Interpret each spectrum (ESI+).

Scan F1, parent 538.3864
**DOMINANT (above 50% of base peak)** 104.107 [C5H14NO+], 184.073 [C5H15NO4P+]
**MINOR (5-20%)** 60.081 [C3H10N+], 86.096 [C5H12N+], 125.000 [C2H6O4P+], 538.392 [C27H57NO7P+ precursor]
**TRACE (below 5%)** 57.070, 408.372, 479.298, 520.377 [C27H55NO6P+ loss of H2O]
What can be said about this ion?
LPC 19:0, C27H56NO7P, [M+H]+; lysophosphatidylcholine by its class-specific fragments. Observed at 406 s.

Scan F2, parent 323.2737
**DOMINANT (above 50% of base peak)** 323.273 [C24H35+ precursor]
**MINOR (5-20%)** 81.070 [C6H9+], 95.086 [C7H11+], 107.086 [C8H11+], 109.101 [C8H13+], 135.117, 159.117 [C12H15+ loss of C12H20], 187.148 [C14H19+ loss of C10H16], 213.164 [C16H21+ loss of C8H14], 227.179 [C17H23+ loss of C7H12]
What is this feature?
Composition C24H35+; not identified further. Observed at 408 s.

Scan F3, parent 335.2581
**DOMINANT (above 50% of base peak)** 165.127 [C11H17O+ loss of C10H18O2], 335.258 [C21H35O3+ precursor]
**MAJOR (20-50%)** 81.070 [C6H9+], 95.086 [C7H11+], 137.096 [C9H13O+ loss of C12H22O2], 317.248 [C21H33O2+ loss of H2O]
**MINOR (5-20%)** 67.055 [C5H7+], 69.070 [C5H9+], 107.086 [C8H11+], 109.101 [C8H13+]
What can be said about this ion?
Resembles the [M+H]+ spectrum of FA 18:4 (m/z 277.2162); the precursor differs by +C3H6O. (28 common, 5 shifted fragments) Formula C21H34O3, [M+H]+. The scaffold is a hypothesis. Observed at 404 s.

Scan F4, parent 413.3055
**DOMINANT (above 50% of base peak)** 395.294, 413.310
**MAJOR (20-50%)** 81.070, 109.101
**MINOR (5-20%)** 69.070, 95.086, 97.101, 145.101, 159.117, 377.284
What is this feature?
No confident match or formula. Observed at 395 s.

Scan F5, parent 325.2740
**DOMINANT (above 50% of base peak)** 71.086 [C5H11+], 81.070 [C6H9+], 95.086 [C7H11+], 99.080 [C6H11O+], 307.263 [C20H35O2+ loss of H2O]
**MAJOR (20-50%)** 67.055 [C5H7+], 69.070 [C5H9+], 83.086 [C6H11+], 93.070 [C7H9+], 149.132 [C11H17+ loss of C9H20O3]
Annotation?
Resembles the [M+H]+ spectrum of FA 18:2;O (m/z 297.2424); the precursor differs by +C2H4. 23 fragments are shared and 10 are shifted. So [M+H]+ of C20H36O3. Most simply C2H4 more (chain two carbons longer, or two methyls), position undetermined. The link is tentative. Observed at 404 s.

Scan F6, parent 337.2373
**DOMINANT (above 50% of base peak)** 99.044 [C5H7O2+], 137.060 [C8H9O2+]
**MAJOR (20-50%)** 67.055 [C5H7+], 81.070 [C6H9+], 95.086 [C7H11+], 109.101 [C8H13+], 121.101, 305.211 [C19H29O3+ loss of CH4O]
**MINOR (5-20%)** 69.070 [C5H9+], 93.070 [C7H9+]
Annotation?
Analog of FA 20:4; mass difference +31.9898, +O2. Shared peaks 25, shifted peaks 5. Formula C20H32O4, [M+H]+. Treat the relationship as a lead only. Observed at 401 s.

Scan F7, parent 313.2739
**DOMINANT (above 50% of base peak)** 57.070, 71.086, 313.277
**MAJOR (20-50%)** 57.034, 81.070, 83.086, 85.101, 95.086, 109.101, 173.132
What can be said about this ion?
No annotation. Observed at 403 s.

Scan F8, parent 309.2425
**DOMINANT (above 50% of base peak)** 81.070 [C6H9+], 95.086 [C7H11+], 277.216 [C18H29O2+ loss of CH4O]
**MAJOR (20-50%)** 67.055 [C5H7+], 69.070 [C5H9+], 83.086 [C6H11+], 93.070 [C7H9+], 107.086 [C8H11+], 109.101 [C8H13+], 121.101
What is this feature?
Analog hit: FA 18:1;O methyl ester | [M+H-H2O]+ | delta +13.9793 | +O -H2. 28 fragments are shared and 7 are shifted. Ion formula C19H33O3+. Most simply CH2 oxidized to a carbonyl, position undetermined. The formula is firmer than the structure. Observed at 403 s.

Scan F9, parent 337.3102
**DOMINANT (above 50% of base peak)** 67.055 [C5H7+], 81.070 [C6H9+], 95.086 [C7H11+], 99.055, 109.101 [C8H13+]
**MAJOR (20-50%)** 69.070 [C5H9+], 83.086 [C6H11+], 107.086 [C8H11+], 121.101, 305.212
Which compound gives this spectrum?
Composition C22H41O2+; not identified further. Observed at 409 s.

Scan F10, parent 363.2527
**DOMINANT (above 50% of base peak)** 81.070 [C6H9+], 327.231 [C22H31O2+ loss of 2 H2O], 345.244, 363.251 [C22H35O4+ precursor]
**MAJOR (20-50%)** 113.060, 119.086 [C9H11+], 121.101, 131.086, 135.081 [C9H11O+], 145.101
Identity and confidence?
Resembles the [M+H]+ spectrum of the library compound (CC(CCC(=O)O)C1CCC2C3CC(=O)C4CC(O)CCC4(C)C3CCC12C, m/z 391.2843); the precursor differs by -C2H4. 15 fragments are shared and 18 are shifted. So [M+H]+ of C22H34O4. The link is tentative. Observed at 393 s.

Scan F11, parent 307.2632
**DOMINANT (above 50% of base peak)** 307.263 [C20H35O2+ precursor]
**MAJOR (20-50%)** 67.055 [C5H7+], 69.070 [C5H9+], 81.070 [C6H9+], 93.070 [C7H9+], 95.049 [C6H7O+], 95.086 [C7H11+], 107.085 [C8H11+], 111.044 [C6H7O2+ loss of C14H28], 165.127 [C11H17O+ loss of C9H18O]
Which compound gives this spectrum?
Composition C20H35O2+; not identified further. Observed at 413 s.

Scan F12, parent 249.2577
**DOMINANT (above 50% of base peak)** 81.070 [C6H9+ loss of C12H24], 95.086 [C7H11+ loss of C11H22], 109.101 [C8H13+ loss of C10H20], 123.117 [C9H15+ loss of C9H18], 249.258 [C18H33+ precursor]
**MAJOR (20-50%)** 67.055 [C5H7+ loss of C13H26], 69.070 [C5H9+ loss of C13H24], 93.070 [C7H9+ loss of C11H24], 121.101, 137.133 [C10H17+ loss of C8H16]
What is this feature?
Composition C18H33+; not identified further. Observed at 400 s.

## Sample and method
Source given for the study: environmental samples
Mass spectrometer: Q Exactive
Preparation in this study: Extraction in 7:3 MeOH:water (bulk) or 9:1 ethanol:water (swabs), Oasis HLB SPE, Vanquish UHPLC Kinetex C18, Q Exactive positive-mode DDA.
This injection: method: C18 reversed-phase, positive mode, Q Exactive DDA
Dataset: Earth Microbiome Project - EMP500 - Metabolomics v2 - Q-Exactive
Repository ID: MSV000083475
